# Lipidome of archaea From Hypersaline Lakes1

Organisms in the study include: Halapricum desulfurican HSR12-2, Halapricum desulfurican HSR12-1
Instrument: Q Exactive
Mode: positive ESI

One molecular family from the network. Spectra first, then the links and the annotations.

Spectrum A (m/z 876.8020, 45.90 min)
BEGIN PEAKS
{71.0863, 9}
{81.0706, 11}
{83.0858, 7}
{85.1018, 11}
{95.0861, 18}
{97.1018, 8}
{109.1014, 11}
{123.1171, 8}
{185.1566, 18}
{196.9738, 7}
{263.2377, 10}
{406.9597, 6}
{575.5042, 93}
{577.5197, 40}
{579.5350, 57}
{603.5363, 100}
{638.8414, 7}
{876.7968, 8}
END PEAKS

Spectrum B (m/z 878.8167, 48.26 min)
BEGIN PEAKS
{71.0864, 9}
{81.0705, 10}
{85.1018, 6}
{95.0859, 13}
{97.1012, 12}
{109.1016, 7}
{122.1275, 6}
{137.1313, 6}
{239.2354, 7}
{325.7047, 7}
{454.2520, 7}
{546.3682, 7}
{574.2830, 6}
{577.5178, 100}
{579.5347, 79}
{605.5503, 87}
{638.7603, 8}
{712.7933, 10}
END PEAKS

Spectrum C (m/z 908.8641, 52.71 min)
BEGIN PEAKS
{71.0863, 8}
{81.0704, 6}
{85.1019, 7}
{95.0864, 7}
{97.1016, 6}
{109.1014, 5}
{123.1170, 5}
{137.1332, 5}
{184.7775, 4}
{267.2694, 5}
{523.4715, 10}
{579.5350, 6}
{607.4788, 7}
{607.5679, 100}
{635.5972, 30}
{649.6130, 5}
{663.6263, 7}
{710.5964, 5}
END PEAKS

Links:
B vs A: delta m/z 2.0147, +H2
C vs B: delta m/z 30.0474, +C2H6

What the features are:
B: Peaks explained: 97.1012 C7H13+, 95.0859 C7H11+. [M+NH4]+ of TG 52:1, C55H104O6 (rule-based lipid annotation).
A: Fragment formulas: 603.5363 C39H71O4+, 95.0861 C7H11+. triacylglycerol; TG 52:2; C55H102O6; [M+NH4]+.
C: Lipid: TG 54:0 (C57H110O6, [M+NH4]+).
